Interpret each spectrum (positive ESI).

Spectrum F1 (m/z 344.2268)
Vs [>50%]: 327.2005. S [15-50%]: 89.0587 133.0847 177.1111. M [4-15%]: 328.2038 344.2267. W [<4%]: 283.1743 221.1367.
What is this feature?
C14H30O8, seen as [M+NH4]+; assigned to heptaethylene glycol, OCCOCCOCCOCCOCCOCCOCCO. Likely class: Organooxygen compounds. Confidence 0.97. RT 2.3 min.
Ranked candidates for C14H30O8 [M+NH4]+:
  heptaethylene glycol, OCCOCCOCCOCCOCCOCCOCCO 0.97
  other 0.03
Assigned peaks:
  89.0587 C4H9O2+ (*CCOCCO)
  133.0847 C6H13O3+ (*CCOCCOCCO)
  177.1111 C8H17O4+ (*CCOCCOCCOCCO)
  327.2005 C14H31O8+ (loss of NH3)
  344.2267 C14H34NO8+ (precursor)

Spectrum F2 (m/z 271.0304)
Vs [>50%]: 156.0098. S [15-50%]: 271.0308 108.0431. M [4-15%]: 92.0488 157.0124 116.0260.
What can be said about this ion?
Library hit: sulfamethizole; C9H10N4O2S2; [M+H]+; Cc1nnc(NS(=O)(=O)c2ccc(N)cc2)s1. RT 2.5 min.
Assigned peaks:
  92.0488 C6H6N+ (*c1ccc(N)cc1)
  108.0431 C4H4N4+•
  156.0098 C4H4N4OS+•
  271.0308 C9H11N4O2S2+ (precursor)

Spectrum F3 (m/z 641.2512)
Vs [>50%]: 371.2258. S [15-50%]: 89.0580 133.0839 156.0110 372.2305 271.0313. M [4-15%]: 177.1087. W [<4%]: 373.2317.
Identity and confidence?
No confident match or formula. RT 2.5 min.

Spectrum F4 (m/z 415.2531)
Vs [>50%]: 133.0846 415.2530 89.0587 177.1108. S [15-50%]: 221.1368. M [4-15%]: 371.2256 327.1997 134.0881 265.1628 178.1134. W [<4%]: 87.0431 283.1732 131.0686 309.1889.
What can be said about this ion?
Putatively Nonaethylene glycol (C18H38O10, [M+H]+): O(CCOCCOCCOCCO)CCOCCOCCOCCOCCO. RT 2.6 min.
Assigned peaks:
  87.0431 C4H7O2+
  89.0587 C4H9O2+ (*CCOCCO)
  133.0846 C6H13O3+ (*CCOCCOCCO)
  177.1108 C8H17O4+ (*CCOCCOCCOCCO)
  221.1368 C10H21O5+ (*CCOCCOCCOCCOCCO)
  265.1628 C12H25O6+ (*CCOCCOCCOCCOCCOCCO)
  283.1732 C12H27O7+ (*OCCOCCOCCOCCOCCOCCO)
  309.1889 C14H29O7+ (*CCOCCOCCOCCOCCOCCOCCO)
  327.1997 C14H31O8+ (*OCCOCCOCCOCCOCCOCCOCCO)
  371.2256 C16H35O9+ (loss of C2H4O)
  415.2530 C18H39O10+ (precursor)

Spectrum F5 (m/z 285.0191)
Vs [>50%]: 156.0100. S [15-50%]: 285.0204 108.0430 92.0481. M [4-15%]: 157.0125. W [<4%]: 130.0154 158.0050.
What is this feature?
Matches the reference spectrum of Sulfachloropyridazine. Formula C10H9ClN4O2S, ion [M+H]+, structure Nc1ccc(S(=O)(=O)Nc2ccc(Cl)nn2)cc1. The spectrum does not separate it from Sulfaclozine (Nc1ccc(S(=O)(=O)Nc2cncc(Cl)n2)cc1). Class: Benzenoids > Benzene and substituted derivatives. RT 2.8 min.
Assigned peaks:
  108.0430 C4H4N4+•
  130.0154 C4H5ClN3+ (loss of C6H5NO2S)
  285.0204 C10H10ClN4O2S+ (precursor)

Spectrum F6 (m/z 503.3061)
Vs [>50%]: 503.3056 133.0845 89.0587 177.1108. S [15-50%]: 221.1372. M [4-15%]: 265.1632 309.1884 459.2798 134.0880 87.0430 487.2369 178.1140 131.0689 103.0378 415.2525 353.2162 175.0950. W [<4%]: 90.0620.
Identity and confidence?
C22H46O12, seen as [M+H]+. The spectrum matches undecaethylene glycol, C(COCCOCCOCCOCCO)OCCOCCOCCOCCOCCOCCO (MSI level 2). Belongs to Organic oxygen compounds > Organooxygen compounds. RT 2.8 min.
Assigned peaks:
  87.0430 C4H7O2+
  89.0587 C4H9O2+ (*CCOCCO)
  175.0950 C8H15O4+
  177.1108 C8H17O4+ (*CCOCCOCCOCCO)
  221.1372 C10H21O5+ (*CCOCCOCCOCCOCCO)
  265.1632 C12H25O6+ (*CCOCCOCCOCCOCCOCCO)
  503.3056 C22H47O12+ (precursor)

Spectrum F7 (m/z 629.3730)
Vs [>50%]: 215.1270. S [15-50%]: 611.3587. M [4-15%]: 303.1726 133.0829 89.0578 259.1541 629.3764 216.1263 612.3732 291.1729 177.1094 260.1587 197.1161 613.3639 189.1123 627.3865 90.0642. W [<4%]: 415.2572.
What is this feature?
Likely formula C29H56O14 ([M+H]+, ion C29H57O14+). Confidence 0.90. RT 3.9 min.
Ranked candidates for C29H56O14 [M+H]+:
  O=C(O)CCCCCCCC(=O)OCCOCCOCCOCCOCCOCCOCCOCCOCCOCCO (in silico) 0.20
  other 0.80
Assigned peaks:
  189.1123 C9H17O4+
  197.1161 C11H17O3+
  215.1270 C11H19O4+
  259.1541 C13H23O5+
  291.1729 C21H23O+
  303.1726 C22H23O+
  611.3587 C29H55O13+ (loss of H2O)
  629.3764 C29H57O14+ (precursor)

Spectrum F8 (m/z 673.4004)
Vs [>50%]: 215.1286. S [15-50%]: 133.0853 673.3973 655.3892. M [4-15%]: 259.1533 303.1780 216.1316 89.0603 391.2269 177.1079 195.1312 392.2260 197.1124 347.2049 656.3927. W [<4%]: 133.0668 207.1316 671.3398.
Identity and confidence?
Likely formula C31H60O15 ([M+H]+, ion C31H61O15+). Confidence 0.93. RT 3.9 min.
Ranked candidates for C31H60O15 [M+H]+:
  O=C(O)CCCCCCCC(=O)OCCOCCOCCOCCOCCOCCOCCOCCOCCOCCOCCO (in silico) 0.22
  other 0.78
Assigned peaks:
  89.0603 C4H9O2+
  133.0853 C6H13O3+
  215.1286 C11H19O4+
  259.1533 C13H23O5+
  303.1780 C15H27O6+
  347.2049 C17H31O7+
  655.3892 C31H59O14+ (loss of H2O)
  673.3973 C31H61O15+ (precursor)

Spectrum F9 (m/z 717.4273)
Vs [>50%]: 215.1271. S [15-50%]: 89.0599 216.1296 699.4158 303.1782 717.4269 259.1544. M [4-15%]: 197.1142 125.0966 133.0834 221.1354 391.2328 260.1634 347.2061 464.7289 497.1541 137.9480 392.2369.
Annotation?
Likely formula C33H64O16 ([M+H]+, ion C33H65O16+). Confidence 0.91. RT 4.0 min.
Ranked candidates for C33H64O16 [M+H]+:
  O=C(O)CCCCCCCC(=O)OCCOCCOCCOCCOCCOCCOCCOCCOCCOCCOCCOCCO (in silico) 0.21
  other 0.79
Assigned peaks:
  89.0599 C4H9O2+
  125.0966 C8H13O+
  215.1271 C11H19O4+
  259.1544 C13H23O5+
  303.1782 C15H27O6+
  347.2061 C17H31O7+
  391.2328 C19H35O8+
  699.4158 C33H63O15+ (loss of H2O)
  717.4269 C33H65O16+ (precursor)

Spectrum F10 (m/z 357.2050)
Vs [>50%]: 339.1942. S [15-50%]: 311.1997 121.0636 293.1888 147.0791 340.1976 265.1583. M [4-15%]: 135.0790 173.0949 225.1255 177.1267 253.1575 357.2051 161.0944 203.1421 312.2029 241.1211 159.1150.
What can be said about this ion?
The ion is C22H29O4+. Confidence 1.00. RT 4.1 min.
Assigned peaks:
  121.0636 C8H9O+
  147.0791 C10H11O+
  173.0949 C12H13O+ (loss of C10H16O3)
  177.1267 C12H17O+ (loss of C10H12O3)
  203.1421 C14H19O+ (loss of C8H10O3)
  225.1255 C16H17O+ (loss of C6H12O3)
  241.1211 C16H17O2+ (loss of C6H12O2)
  253.1575 C18H21O+ (loss of C4H8O3)
  265.1583 C19H21O+ (loss of C3H8O3)
  293.1888 C21H25O+ (loss of CH2O2 + H2O)
  311.1997 C21H27O2+ (loss of CH2O2)
  339.1942 C22H27O3+ (loss of H2O)
  357.2051 C22H29O4+ (precursor)

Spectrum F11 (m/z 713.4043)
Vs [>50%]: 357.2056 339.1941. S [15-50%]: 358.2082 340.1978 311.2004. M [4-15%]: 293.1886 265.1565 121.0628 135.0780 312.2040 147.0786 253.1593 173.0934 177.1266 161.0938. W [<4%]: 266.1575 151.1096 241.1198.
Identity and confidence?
The ion is C44H57O8+. Likely class: Steroids and steroid derivatives. Confidence 0.94. RT 4.1 min.
Assigned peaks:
  177.1266 C12H17O+
  253.1593 C18H21O+
  265.1565 C19H21O+
  293.1886 C21H25O+
  311.2004 C21H27O2+
  339.1941 C22H27O3+
  357.2056 C22H29O4+

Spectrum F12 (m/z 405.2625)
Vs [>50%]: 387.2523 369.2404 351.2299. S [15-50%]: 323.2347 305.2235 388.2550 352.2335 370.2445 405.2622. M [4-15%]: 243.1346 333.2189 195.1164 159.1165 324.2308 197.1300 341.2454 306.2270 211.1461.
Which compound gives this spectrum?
Formula C24H36O5, ion [M+H]+. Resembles 3a-7,12-diketo-cholanic-acid (CC(CCC(=O)O)C1CCC2C3C(=O)CC4CC(O)CCC4(C)C3CC(=O)C12C) but not peak for peak; possibly an isomer. Class: Lipids and lipid-like molecules > Steroids and steroid derivatives. RT 4.1 min.
Assigned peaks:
  195.1164 C15H15+
  323.2347 C23H31O+ (loss of CH6O4)
  333.2189 C24H29O+ (loss of H8O4)
  341.2454 C23H33O2+ (loss of CH2O2 + H2O)
  351.2299 C24H31O2+ (loss of 3 H2O)
  369.2404 C24H33O3+ (loss of 2 H2O)
  387.2523 C24H35O4+ (loss of H2O)
  405.2622 C24H37O5+ (precursor)

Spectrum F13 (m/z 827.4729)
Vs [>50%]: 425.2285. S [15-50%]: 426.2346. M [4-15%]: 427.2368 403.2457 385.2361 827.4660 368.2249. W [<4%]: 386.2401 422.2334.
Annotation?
The ion is C48H68NaO10+. Confidence 0.96. RT 4.2 min.
Assigned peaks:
  425.2285 C24H34NaO5+
  827.4660 C48H68NaO10+ (precursor)

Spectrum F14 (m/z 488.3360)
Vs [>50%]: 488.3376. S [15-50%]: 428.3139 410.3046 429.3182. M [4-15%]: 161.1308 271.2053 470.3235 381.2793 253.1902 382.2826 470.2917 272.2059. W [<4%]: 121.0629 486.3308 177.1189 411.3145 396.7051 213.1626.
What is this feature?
Likely formula C29H45NO5 ([M+H]+, ion C29H46NO5+). Likely class: Steroids and steroid derivatives. Confidence 0.91. RT 4.4 min.
Assigned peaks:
  213.1626 C16H21+
  271.2053 C19H27O+
  381.2793 C26H37O2+ (loss of C3H9NO3)
  410.3046 C27H40NO2+ (loss of C2H6O3)
  428.3139 C27H42NO3+ (loss of C2H4O2)
  470.3235 C29H44NO4+ (loss of H2O)

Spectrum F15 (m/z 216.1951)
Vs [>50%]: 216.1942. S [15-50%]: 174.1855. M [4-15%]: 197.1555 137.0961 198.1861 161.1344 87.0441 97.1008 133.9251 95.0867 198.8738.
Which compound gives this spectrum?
Likely formula C12H25NO2 ([M+H]+, ion C12H26NO2+). Confidence 0.92. RT 4.5 min.
Assigned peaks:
  87.0441 C4H7O2+ (loss of C8H19N)
  97.1008 C7H13+ (loss of C5H13NO2)
  174.1855 C10H24NO+ (loss of C2H2O)
  198.1861 C12H24NO+ (loss of H2O)
  216.1942 C12H26NO2+ (precursor)

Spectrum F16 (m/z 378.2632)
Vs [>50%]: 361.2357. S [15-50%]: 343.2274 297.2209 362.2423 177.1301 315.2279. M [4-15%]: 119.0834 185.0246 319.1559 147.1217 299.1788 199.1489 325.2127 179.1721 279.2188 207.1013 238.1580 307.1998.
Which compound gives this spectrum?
The ion is C22H36NO4+. Confidence 0.97. RT 4.6 min.
Assigned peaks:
  199.1489 C15H19+ (loss of C7H17NO4)
  207.1013 C12H15O3+ (loss of C10H21NO)
  297.2209 C21H29O+ (loss of CH7NO3)
  343.2274 C22H31O3+ (loss of H2O + NH3)
  361.2357 C22H33O4+ (loss of NH3)
  362.2423 C22H34O4+•

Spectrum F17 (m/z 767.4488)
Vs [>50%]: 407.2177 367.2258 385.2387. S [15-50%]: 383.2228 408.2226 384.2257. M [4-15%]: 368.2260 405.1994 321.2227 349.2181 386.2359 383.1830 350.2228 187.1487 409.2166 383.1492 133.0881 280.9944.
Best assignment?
No confident match or formula. RT 4.6 min.

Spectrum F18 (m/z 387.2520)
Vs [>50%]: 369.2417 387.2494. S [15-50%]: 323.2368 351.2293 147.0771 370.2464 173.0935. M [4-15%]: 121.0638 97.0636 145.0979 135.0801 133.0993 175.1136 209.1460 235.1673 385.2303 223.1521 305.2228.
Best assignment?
Likely formula C24H34O4 ([M+H]+, ion C24H35O4+). Likely class: Steroids and steroid derivatives. Confidence 0.90. RT 4.7 min.
Ranked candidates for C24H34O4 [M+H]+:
  3,12-Dioxochol-4-en-24-oic Acid, CC(CCC(=O)O)C1CCC2C3CCC4=CC(=O)CCC4(C)C3CC(=O)C12C 0.40
  CC12CCC(=O)C=C1CCC1C2CCC2(C)C1C1CCC1C2(O)CCC(=O)O 0.03
  other 0.57
Assigned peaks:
  97.0636 C6H9O+
  121.0638 C8H9O+
  135.0801 C9H11O+
  235.1673 C15H23O2+ (loss of C9H12O2)
  323.2368 C23H31O+ (loss of CH2O2 + H2O)
  351.2293 C24H31O2+ (loss of 2 H2O)
  369.2417 C24H33O3+ (loss of H2O)
  387.2494 C24H35O4+ (precursor)

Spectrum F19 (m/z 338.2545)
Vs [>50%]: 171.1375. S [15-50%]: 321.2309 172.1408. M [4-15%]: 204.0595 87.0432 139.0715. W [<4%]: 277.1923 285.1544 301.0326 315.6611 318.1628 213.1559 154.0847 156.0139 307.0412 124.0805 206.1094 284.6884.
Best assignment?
The ion is C16H36NO6+. Another ion of the same compound would help confirm this. Confidence 0.90. RT 4.8 min.
Assigned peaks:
  87.0432 C4H7O2+
  171.1375 C10H19O2+ (loss of C6H17NO4)

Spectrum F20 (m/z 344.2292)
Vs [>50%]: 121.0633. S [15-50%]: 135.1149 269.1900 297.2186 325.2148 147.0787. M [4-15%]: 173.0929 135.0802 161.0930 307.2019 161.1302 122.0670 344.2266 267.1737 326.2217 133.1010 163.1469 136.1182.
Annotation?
Unassigned. RT 5.0 min.

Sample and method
Organism or sample type: Homo sapiens
Acquired on: maXis
Study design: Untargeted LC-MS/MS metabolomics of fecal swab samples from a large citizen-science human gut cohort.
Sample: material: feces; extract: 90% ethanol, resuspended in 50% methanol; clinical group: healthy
Dataset: AmericanGut3K dataset
Tags: Fecal
